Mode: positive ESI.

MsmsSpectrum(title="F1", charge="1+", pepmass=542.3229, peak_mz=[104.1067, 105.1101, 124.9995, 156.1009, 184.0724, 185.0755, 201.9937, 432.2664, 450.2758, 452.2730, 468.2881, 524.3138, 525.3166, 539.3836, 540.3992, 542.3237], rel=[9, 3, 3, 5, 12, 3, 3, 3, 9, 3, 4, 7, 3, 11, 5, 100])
Level 3: LPC 20:5 | C28H48NO7P | [M+H]+. The chain is known only by its carbons and double bonds. Eluted at 11.6 min.
Fragment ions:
104.1067 C5H14NO+
124.9995 C2H6O4P+
156.1009 C8H14NO2+
184.0724 C5H15NO4P+
432.2664 C25H39NO3P+
450.2758 C25H41NO4P+ (C3H8O3 lost)
452.2730 C21H43NO7P+ (C7H6 lost)
468.2881 C25H43NO5P+ (C3H6O2 lost)
524.3138 C28H47NO6P+ (H2O lost)
542.3237 precursor

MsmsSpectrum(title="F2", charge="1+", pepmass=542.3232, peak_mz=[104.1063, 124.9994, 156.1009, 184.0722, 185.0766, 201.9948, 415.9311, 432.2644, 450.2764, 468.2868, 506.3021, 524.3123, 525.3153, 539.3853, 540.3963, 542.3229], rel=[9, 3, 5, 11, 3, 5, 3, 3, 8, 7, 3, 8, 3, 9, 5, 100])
Level 3: LPC 20:5 | C28H48NO7P | [M+H]+. The chain is known only by its carbons and double bonds. Eluted at 11.6 min.
Fragment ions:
104.1063 C5H14NO+
124.9994 C2H6O4P+
156.1009 C8H14NO2+
184.0722 C5H15NO4P+
432.2644 C25H39NO3P+
450.2764 C25H41NO4P+ (C3H8O3 lost)
468.2868 C25H43NO5P+ (C3H6O2 lost)
506.3021 C28H45NO5P+ (2 H2O lost)
524.3123 C28H47NO6P+ (H2O lost)
542.3229 precursor

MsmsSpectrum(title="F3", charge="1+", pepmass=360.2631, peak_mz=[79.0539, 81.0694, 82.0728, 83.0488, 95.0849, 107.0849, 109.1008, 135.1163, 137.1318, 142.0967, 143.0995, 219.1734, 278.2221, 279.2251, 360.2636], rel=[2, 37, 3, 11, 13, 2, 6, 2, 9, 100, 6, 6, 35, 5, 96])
Likely formula C21H33N3O2 ([M+H]+, ion C21H34N3O2+). Class: Prenol lipids. Eluted at 11.6 min.
Structure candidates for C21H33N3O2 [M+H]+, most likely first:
dotofide, C=C1CCCC(C)(C)C1CCC(C)=CC(=O)NC(=N)NC(=O)C=C(C)C 0.07
CC(C)=CCCC(C)=CCCC(C)=CC(=O)NC(=N)NC(=O)C=C(C)C 0.06
not listed 0.87
Fragment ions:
81.0694 C6H9+
83.0488 C5H7O+
95.0849 C7H11+
109.1008 C8H13+
137.1318 C10H17+
142.0967 C6H12N3O+
219.1734 C15H23O+
278.2221 C16H28N3O+ (C5H6O lost)
360.2636 precursor

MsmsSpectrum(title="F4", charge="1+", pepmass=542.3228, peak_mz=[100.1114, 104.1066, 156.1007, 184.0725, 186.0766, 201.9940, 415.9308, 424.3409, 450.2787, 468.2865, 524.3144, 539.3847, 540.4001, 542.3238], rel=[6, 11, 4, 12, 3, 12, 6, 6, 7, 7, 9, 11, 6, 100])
Lipid: LPC 20:5 (C28H48NO7P, [M+H]+). The chain is known only by its carbons and double bonds. Eluted at 11.7 min.
Fragment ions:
100.1114 C6H14N+
104.1066 C5H14NO+
156.1007 C8H14NO2+
184.0725 C5H15NO4P+
424.3409 C25H46NO4+
468.2865 C25H43NO5P+ (C3H6O2 lost)
524.3144 C28H47NO6P+ (H2O lost)
542.3238 precursor

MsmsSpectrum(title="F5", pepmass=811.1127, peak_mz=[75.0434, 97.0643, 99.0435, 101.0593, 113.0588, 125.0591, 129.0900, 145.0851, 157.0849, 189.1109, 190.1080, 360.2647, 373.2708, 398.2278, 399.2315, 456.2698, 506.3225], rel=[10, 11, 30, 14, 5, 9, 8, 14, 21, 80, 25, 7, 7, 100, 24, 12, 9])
No confident match or formula. Eluted at 11.7 min.

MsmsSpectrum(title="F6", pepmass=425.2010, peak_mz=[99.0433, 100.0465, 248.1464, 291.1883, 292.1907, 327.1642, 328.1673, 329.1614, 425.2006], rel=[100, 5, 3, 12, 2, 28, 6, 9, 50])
No confident match or formula. Eluted at 11.7 min.

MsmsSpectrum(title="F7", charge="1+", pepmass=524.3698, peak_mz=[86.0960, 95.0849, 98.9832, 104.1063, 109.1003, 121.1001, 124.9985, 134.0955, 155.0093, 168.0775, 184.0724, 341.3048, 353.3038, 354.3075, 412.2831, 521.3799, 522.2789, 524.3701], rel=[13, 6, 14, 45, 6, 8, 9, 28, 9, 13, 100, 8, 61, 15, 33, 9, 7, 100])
Lipid: LPC 18:0 (C26H54NO7P, [M+H]+). Branching and the place of the chain on the backbone are not determined. Eluted at 11.7 min.
Fragment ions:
86.0960 C5H12N+
95.0849 C7H11+
98.9832 H4O4P+
104.1063 C5H14NO+
109.1003 C8H13+
121.1001 C9H13+
124.9985 C2H6O4P+
134.0955 C9H12N+
155.0093 C3H8O5P+
168.0775 C5H15NO3P+
184.0724 C5H15NO4P+
341.3048 C21H41O3+
353.3038 C22H41O3+
412.2831 C19H43NO6P+
524.3701 precursor

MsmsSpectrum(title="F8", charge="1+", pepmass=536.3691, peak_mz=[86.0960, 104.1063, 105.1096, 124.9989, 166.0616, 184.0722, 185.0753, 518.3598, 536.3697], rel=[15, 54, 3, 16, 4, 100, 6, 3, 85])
lysophosphatidylcholine; LPC 19:1; C27H54NO7P; [M+H]+. Eluted at 11.7 min.
Fragment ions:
86.0960 C5H12N+
104.1063 C5H14NO+
124.9989 C2H6O4P+
166.0616 C5H13NO3P+
184.0722 C5H15NO4P+
536.3697 precursor

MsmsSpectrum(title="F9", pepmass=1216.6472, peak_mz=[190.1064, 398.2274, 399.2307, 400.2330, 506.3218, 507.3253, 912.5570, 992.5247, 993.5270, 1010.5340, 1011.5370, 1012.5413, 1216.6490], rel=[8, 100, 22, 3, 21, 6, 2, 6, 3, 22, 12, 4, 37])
No annotation. Eluted at 11.8 min.

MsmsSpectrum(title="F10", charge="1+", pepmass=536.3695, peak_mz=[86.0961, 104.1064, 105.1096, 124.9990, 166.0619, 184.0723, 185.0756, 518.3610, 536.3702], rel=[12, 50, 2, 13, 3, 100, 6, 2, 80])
Lipid: LPC 19:1 (C27H54NO7P, [M+H]+). The chain is known only by its carbons and double bonds. Eluted at 11.8 min.
Fragment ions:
86.0961 C5H12N+
104.1064 C5H14NO+
124.9990 C2H6O4P+
184.0723 C5H15NO4P+
536.3702 precursor

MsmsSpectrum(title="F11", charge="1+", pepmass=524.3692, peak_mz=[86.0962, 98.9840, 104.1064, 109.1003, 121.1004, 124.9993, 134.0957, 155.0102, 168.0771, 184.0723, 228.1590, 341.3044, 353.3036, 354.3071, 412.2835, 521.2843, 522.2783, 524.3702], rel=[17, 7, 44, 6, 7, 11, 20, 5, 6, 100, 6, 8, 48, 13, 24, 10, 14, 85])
Lipid: LPC 18:0 (C26H54NO7P, [M+H]+). Branching and the place of the chain on the backbone are not determined. Eluted at 11.8 min.
Fragment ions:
86.0962 C5H12N+
98.9840 H4O4P+
104.1064 C5H14NO+
109.1003 C8H13+
121.1004 C9H13+
124.9993 C2H6O4P+
134.0957 C9H12N+
155.0102 C3H8O5P+
168.0771 C5H15NO3P+
184.0723 C5H15NO4P+
228.1590 C12H22NO3+
341.3044 C21H41O3+
353.3036 C22H41O3+
524.3702 precursor

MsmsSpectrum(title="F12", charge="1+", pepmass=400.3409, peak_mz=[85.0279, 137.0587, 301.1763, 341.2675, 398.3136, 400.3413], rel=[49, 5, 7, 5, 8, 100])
Composition C23H46NO4+; not identified further. Eluted at 11.8 min.
Fragment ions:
85.0279 C4H5O2+
137.0587 C8H9O2+
341.2675 C20H37O4+ (C3H9N lost)
400.3413 precursor

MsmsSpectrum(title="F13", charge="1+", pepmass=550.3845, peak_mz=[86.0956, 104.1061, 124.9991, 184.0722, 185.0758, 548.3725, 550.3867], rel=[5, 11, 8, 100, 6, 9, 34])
lysophosphatidylcholine; LPC 20:1; C28H56NO7P; [M+H]+. The chain is known only by its carbons and double bonds. Eluted at 12.0 min.
Fragment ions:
86.0956 C5H12N+
104.1061 C5H14NO+
124.9991 C2H6O4P+
184.0722 C5H15NO4P+
550.3867 precursor

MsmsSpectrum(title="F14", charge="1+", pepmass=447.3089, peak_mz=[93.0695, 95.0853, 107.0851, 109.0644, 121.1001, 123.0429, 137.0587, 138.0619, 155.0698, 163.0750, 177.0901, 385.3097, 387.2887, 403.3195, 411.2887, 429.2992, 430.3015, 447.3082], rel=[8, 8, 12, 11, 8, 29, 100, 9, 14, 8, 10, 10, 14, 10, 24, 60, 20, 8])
Composition C27H43O5+; not identified further. Eluted at 12.0 min.
Fragment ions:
93.0695 C7H9+
95.0853 C7H11+
107.0851 C8H11+
109.0644 C7H9O+
121.1001 C9H13+
123.0429 C7H7O2+
137.0587 C8H9O2+
155.0698 C8H11O3+
163.0750 C10H11O2+
177.0901 C11H13O2+
385.3097 C26H41O2+ (CH2O3 lost)
387.2887 C25H39O3+ (C2H4O2 lost)
403.3195 C26H43O3+ (CO2 lost)
411.2887 C27H39O3+ (2 H2O lost)
429.2992 C27H41O4+ (H2O lost)
447.3082 precursor

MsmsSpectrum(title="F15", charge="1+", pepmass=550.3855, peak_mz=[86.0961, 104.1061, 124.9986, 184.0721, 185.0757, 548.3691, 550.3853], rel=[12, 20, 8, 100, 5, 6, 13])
Level 3: LPC 20:1 | C28H56NO7P | [M+H]+. Eluted at 12.0 min.
Fragment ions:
86.0961 C5H12N+
104.1061 C5H14NO+
124.9986 C2H6O4P+
184.0721 C5H15NO4P+
550.3853 precursor

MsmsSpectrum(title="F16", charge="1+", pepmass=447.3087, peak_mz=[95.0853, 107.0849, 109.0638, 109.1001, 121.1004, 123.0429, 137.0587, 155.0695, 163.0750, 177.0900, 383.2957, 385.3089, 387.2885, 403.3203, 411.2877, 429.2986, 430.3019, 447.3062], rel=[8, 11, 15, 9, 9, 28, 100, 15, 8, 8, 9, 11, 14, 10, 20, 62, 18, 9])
Composition C27H43O5+; not identified further. Eluted at 12.0 min.
Fragment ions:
95.0853 C7H11+
107.0849 C8H11+
109.0638 C7H9O+
109.1001 C8H13+
121.1004 C9H13+
123.0429 C7H7O2+
137.0587 C8H9O2+
155.0695 C8H11O3+
163.0750 C10H11O2+
177.0900 C11H13O2+
385.3089 C26H41O2+ (CH2O3 lost)
387.2885 C25H39O3+ (C2H4O2 lost)
403.3203 C26H43O3+ (CO2 lost)
411.2877 C27H39O3+ (2 H2O lost)
429.2986 C27H41O4+ (H2O lost)
447.3062 precursor

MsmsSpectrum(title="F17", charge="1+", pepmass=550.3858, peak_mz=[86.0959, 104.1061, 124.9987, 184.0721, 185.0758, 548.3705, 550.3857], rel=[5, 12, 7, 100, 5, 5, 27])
Level 3: LPC 20:1 | C28H56NO7P | [M+H]+. Eluted at 12.1 min.
Fragment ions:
86.0959 C5H12N+
104.1061 C5H14NO+
124.9987 C2H6O4P+
184.0721 C5H15NO4P+
550.3857 precursor

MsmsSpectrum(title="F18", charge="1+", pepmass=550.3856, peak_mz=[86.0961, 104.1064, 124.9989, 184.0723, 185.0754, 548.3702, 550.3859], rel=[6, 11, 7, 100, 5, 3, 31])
[M+H]+ of LPC 20:1, C28H56NO7P (rule-based lipid annotation). Eluted at 12.1 min.
Fragment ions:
86.0961 C5H12N+
104.1064 C5H14NO+
124.9989 C2H6O4P+
184.0723 C5H15NO4P+
550.3859 precursor

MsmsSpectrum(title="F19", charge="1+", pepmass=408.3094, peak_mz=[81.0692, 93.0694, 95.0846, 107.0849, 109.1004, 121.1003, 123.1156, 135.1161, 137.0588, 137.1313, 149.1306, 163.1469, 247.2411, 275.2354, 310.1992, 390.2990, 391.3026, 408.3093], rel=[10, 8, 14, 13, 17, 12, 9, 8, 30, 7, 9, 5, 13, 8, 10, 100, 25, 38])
Likely formula C24H41NO4 ([M+H]+, ion C24H42NO4+). Eluted at 12.1 min.
Fragment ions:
81.0692 C6H9+
93.0694 C7H9+
95.0846 C7H11+
107.0849 C8H11+
109.1004 C8H13+
121.1003 C9H13+
123.1156 C9H15+
135.1161 C10H15+
137.0588 C8H9O2+
137.1313 C10H17+
163.1469 C12H19+
247.2411 C18H31+
275.2354 C19H31O+
310.1992 C17H28NO4+ (C7H14 lost)
390.2990 C24H40NO3+ (H2O lost)
408.3093 precursor

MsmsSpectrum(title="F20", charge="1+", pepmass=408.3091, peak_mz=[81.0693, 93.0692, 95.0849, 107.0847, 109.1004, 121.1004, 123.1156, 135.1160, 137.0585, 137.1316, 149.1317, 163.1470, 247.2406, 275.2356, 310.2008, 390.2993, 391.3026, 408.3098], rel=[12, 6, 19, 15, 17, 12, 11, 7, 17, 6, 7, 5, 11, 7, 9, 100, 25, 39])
Likely formula C24H41NO4 ([M+H]+, ion C24H42NO4+). Eluted at 12.1 min.
Fragment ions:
81.0693 C6H9+
93.0692 C7H9+
95.0849 C7H11+
107.0847 C8H11+
109.1004 C8H13+
121.1004 C9H13+
123.1156 C9H15+
135.1160 C10H15+
137.0585 C8H9O2+
137.1316 C10H17+
149.1317 C11H17+
163.1470 C12H19+
247.2406 C18H31+
275.2356 C19H31O+
310.2008 C17H28NO4+ (C7H14 lost)
390.2993 C24H40NO3+ (H2O lost)
408.3098 precursor

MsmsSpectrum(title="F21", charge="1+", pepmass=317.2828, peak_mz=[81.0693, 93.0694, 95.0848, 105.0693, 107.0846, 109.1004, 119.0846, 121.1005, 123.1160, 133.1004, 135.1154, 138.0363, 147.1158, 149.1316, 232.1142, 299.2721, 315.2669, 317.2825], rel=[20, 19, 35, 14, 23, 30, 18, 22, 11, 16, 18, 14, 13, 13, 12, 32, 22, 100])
Composition C22H37O+; not identified further. Eluted at 12.2 min.
Structure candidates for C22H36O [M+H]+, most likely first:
CC(=O)C1(C)CCC2C3CCC4CCCCC4(C)C3CCC21C 0.10
CCC1CCC2C3CCC4CC(=O)C(C)CC4(C)C3CCC12C 0.08
not listed 0.82
Fragment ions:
81.0693 C6H9+
93.0694 C7H9+
95.0848 C7H11+
105.0693 C8H9+
107.0846 C8H11+
109.1004 C8H13+
119.0846 C9H11+
121.1005 C9H13+
123.1160 C9H15+
133.1004 C10H13+
135.1154 C10H15+
147.1158 C11H15+
149.1316 C11H17+
299.2721 C22H35+ (H2O lost)
317.2825 precursor

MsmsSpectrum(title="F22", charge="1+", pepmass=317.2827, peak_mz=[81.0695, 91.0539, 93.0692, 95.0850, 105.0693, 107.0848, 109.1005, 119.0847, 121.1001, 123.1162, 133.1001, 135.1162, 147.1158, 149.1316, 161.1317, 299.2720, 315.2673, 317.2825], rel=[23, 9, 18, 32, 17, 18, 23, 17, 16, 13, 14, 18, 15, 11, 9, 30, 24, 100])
Composition C22H37O+; not identified further. Eluted at 12.2 min.
Structure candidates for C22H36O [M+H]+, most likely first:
CC(=O)C1(C)CCC2C3CCC4CCCCC4(C)C3CCC21C 0.10
CCC1CCC2C3CCC4CC(=O)C(C)CC4(C)C3CCC12C 0.08
not listed 0.82
Fragment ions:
81.0695 C6H9+
91.0539 C7H7+
93.0692 C7H9+
95.0850 C7H11+
105.0693 C8H9+
107.0848 C8H11+
109.1005 C8H13+
119.0847 C9H11+
121.1001 C9H13+
123.1162 C9H15+
133.1001 C10H13+
135.1162 C10H15+
147.1158 C11H15+
149.1316 C11H17+
161.1317 C12H17+
299.2720 C22H35+ (H2O lost)
317.2825 precursor

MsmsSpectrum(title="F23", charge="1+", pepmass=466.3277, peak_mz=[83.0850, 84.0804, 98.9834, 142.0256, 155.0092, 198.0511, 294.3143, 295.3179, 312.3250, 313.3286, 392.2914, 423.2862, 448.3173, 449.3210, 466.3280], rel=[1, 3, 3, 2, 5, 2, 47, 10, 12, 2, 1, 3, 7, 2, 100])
Composition C23H49NO6P+; not identified further. Eluted at 12.3 min.
Fragment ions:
84.0804 C5H10N+
98.9834 H4O4P+
155.0092 C3H8O5P+
294.3143 C20H40N+
312.3250 C20H42NO+
423.2862 C21H44O6P+ (C2H5N lost)
448.3173 C23H47NO5P+ (H2O lost)
466.3280 precursor

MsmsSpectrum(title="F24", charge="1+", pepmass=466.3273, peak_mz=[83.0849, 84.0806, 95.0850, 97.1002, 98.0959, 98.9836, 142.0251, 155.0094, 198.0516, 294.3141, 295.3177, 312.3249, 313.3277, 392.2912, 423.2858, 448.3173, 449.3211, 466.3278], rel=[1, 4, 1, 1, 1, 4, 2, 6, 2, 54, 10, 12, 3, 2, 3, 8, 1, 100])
Composition C23H49NO6P+; not identified further. Eluted at 12.4 min.
Fragment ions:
84.0806 C5H10N+
98.9836 H4O4P+
155.0094 C3H8O5P+
294.3141 C20H40N+
312.3249 C20H42NO+
423.2858 C21H44O6P+ (C2H5N lost)
448.3173 C23H47NO5P+ (H2O lost)
466.3278 precursor

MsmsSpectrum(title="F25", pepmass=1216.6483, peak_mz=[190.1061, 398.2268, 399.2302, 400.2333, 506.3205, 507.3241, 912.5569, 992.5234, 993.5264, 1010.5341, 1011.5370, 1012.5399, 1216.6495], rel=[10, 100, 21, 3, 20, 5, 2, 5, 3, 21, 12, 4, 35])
No confident match or formula. Eluted at 12.5 min.

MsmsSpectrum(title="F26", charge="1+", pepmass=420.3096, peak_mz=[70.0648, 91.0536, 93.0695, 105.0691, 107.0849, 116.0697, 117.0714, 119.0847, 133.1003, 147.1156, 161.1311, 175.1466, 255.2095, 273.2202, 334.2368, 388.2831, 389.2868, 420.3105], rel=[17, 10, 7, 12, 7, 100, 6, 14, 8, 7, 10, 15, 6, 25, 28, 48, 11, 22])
Likely formula C25H41NO4 ([M+H]+, ion C25H42NO4+). Eluted at 12.5 min.
Fragment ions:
70.0648 C4H8N+
91.0536 C7H7+
93.0695 C7H9+
105.0691 C8H9+
107.0849 C8H11+
116.0697 C5H10NO2+
119.0847 C9H11+
133.1003 C10H13+
147.1156 C11H15+
161.1311 C12H17+
175.1466 C13H19+
255.2095 C19H27+
273.2202 C19H29O+
334.2368 C20H32NO3+ (C5H10O lost)
388.2831 C24H38NO3+ (CH4O lost)
420.3105 precursor

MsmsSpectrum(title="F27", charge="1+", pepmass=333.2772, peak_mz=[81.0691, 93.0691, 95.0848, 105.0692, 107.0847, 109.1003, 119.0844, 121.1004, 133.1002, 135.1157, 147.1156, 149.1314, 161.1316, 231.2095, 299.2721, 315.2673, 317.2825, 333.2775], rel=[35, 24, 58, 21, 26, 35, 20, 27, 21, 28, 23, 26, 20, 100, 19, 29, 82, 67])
Composition C22H37O2+; not identified further. Eluted at 12.5 min.
Fragment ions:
81.0691 C6H9+
93.0691 C7H9+
95.0848 C7H11+
105.0692 C8H9+
107.0847 C8H11+
109.1003 C8H13+
119.0844 C9H11+
121.1004 C9H13+
133.1002 C10H13+
135.1157 C10H15+
147.1156 C11H15+
149.1314 C11H17+
161.1316 C12H17+
231.2095 C17H27+
315.2673 C22H35O+ (H2O lost)
333.2775 precursor

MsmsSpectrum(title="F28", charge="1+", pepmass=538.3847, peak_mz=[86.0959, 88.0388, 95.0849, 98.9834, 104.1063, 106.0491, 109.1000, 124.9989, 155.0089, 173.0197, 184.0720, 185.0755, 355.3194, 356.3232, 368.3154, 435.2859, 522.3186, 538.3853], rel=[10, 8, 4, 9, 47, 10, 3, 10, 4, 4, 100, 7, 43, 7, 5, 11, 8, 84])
Lipid: LPC 19:0 (C27H56NO7P, [M+H]+). Eluted at 12.5 min.
Fragment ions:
86.0959 C5H12N+
88.0388 C3H6NO2+
98.9834 H4O4P+
104.1063 C5H14NO+
106.0491 C3H8NO3+
124.9989 C2H6O4P+
155.0089 C3H8O5P+
173.0197 C3H10O6P+
184.0720 C5H15NO4P+
355.3194 C22H43O3+
368.3154 C22H42NO3+
435.2859 C22H44O6P+
538.3853 precursor

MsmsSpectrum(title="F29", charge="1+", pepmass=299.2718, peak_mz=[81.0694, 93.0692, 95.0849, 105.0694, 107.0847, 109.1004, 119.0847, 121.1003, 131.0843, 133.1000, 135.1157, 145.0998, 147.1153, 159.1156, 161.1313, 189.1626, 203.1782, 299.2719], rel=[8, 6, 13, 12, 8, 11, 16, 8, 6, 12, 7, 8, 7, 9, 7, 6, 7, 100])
Composition C22H35+; not identified further. Eluted at 12.5 min.
Fragment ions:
81.0694 C6H9+
93.0692 C7H9+
95.0849 C7H11+
105.0694 C8H9+
107.0847 C8H11+
109.1004 C8H13+
119.0847 C9H11+
121.1003 C9H13+
131.0843 C10H11+
133.1000 C10H13+
135.1157 C10H15+
145.0998 C11H13+
147.1153 C11H15+
159.1156 C12H15+
161.1313 C12H17+
189.1626 C14H21+
203.1782 C15H23+ (C7H12 lost)
299.2719 precursor

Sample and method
Species: Discodermia (sponge)
Method: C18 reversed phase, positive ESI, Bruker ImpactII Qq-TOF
Extract: dichloromethane-methanol (1:1)
Material: frozen sponge tissue
Setting: Solomon Islands
Dataset: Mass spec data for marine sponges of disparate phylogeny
Keywords: Marine sponge, Natural products
